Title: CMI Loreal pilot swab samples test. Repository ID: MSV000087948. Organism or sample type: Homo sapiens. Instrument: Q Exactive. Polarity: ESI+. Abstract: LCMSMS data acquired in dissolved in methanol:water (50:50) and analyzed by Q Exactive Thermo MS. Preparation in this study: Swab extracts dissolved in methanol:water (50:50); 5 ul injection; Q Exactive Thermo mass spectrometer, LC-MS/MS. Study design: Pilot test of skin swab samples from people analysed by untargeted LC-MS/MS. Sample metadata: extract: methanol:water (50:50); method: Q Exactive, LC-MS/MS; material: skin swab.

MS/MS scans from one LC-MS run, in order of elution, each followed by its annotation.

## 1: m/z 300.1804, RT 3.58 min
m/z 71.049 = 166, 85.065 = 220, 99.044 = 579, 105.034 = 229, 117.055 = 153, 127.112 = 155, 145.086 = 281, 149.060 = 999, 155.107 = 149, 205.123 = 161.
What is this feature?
The ion is C15H26NO5+.
Assigned peaks: 71.049 C4H7O+; 85.065 C5H9O+; 99.044 C5H7O2+; 105.034 C7H5O+; 117.055 C5H9O3+; 127.112 C8H15O+; 145.086 C7H13O3+; 149.060 C9H9O2+; 155.107 C9H15O2+; 205.123 C13H17O2+ (C2H9NO3 lost)

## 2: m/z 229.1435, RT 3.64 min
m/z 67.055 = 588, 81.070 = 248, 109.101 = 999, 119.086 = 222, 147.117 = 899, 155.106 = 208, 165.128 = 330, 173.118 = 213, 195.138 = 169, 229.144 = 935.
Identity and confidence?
The ion is C12H21O4+.
Assigned peaks: 67.055 C5H7+; 81.070 C6H9+; 109.101 C8H13+; 119.086 C9H11+; 147.117 C11H15+ (CH6O4 lost); 155.106 C9H15O2+ (C3H6O2 lost); 165.128 C11H17O+ (CH2O2 + H2O lost); 173.118 C9H17O3+ (C3H4O lost); 229.144 C12H21O4+ precursor

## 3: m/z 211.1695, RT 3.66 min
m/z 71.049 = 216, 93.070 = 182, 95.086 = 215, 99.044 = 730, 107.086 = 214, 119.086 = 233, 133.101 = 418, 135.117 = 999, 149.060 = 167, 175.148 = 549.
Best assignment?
Likely formula C13H22O2 ([M+H]+, ion C13H23O2+).
Assigned peaks: 71.049 C4H7O+; 93.070 C7H9+; 95.086 C7H11+; 99.044 C5H7O2+; 107.086 C8H11+; 133.101 C10H13+ (C3H10O2 lost); 135.117 C10H15+ (C3H8O2 lost); 175.148 C13H19+ (2 H2O lost)

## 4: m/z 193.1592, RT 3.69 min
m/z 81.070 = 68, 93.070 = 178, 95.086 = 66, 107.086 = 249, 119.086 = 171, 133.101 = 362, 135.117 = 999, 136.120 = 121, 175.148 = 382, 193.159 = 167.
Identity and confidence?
The ion is C13H21O+.
Assigned peaks: 81.070 C6H9+; 93.070 C7H9+; 95.086 C7H11+ (C6H10O lost); 107.086 C8H11+ (C5H10O lost); 119.086 C9H11+ (C4H10O lost); 133.101 C10H13+ (C3H8O lost); 135.117 C10H15+ (C3H6O lost); 175.148 C13H19+ (H2O lost); 193.159 C13H21O+ precursor

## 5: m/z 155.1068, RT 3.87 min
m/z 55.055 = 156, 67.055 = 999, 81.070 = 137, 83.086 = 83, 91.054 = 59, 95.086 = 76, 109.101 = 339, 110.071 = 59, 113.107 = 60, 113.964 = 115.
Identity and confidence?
The ion is C9H15O2+.
Assigned peaks: 55.055 C4H7+; 67.055 C5H7+ (C4H8O2 lost); 81.070 C6H9+ (C3H6O2 lost); 83.086 C6H11+ (C3H4O2 lost); 91.054 C7H7+ (C2H8O2 lost); 95.086 C7H11+ (C2H4O2 lost); 109.101 C8H13+ (CH2O2 lost)

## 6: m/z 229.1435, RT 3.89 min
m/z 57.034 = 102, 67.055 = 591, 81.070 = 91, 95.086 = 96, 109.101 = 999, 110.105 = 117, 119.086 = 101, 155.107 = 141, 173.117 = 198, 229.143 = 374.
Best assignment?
The ion is C12H21O4+.
Assigned peaks: 57.034 C3H5O+; 67.055 C5H7+; 81.070 C6H9+; 95.086 C7H11+; 109.101 C8H13+; 119.086 C9H11+; 155.107 C9H15O2+ (C3H6O2 lost); 173.117 C9H17O3+ (C3H4O lost); 229.143 C12H21O4+ precursor

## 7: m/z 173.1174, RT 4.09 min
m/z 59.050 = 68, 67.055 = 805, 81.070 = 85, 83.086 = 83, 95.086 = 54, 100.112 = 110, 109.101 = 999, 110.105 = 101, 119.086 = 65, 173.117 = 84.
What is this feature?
The ion is C9H17O3+.
Assigned peaks: 59.050 C3H7O+; 67.055 C5H7+; 81.070 C6H9+ (C3H8O3 lost); 83.086 C6H11+ (C3H6O3 lost); 95.086 C7H11+ (C2H6O3 lost); 109.101 C8H13+ (CH2O2 + H2O lost); 119.086 C9H11+ (3 H2O lost); 173.117 C9H17O3+ precursor

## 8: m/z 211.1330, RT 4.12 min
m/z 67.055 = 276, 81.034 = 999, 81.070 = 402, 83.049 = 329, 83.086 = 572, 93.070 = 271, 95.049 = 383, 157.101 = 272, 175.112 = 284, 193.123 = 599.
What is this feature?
The ion is C12H19O3+.
Assigned peaks: 67.055 C5H7+; 81.034 C5H5O+; 81.070 C6H9+; 83.049 C5H7O+; 83.086 C6H11+; 93.070 C7H9+; 95.049 C6H7O+; 157.101 C12H13+ (3 H2O lost); 175.112 C12H15O+ (2 H2O lost); 193.123 C12H17O2+ (H2O lost)
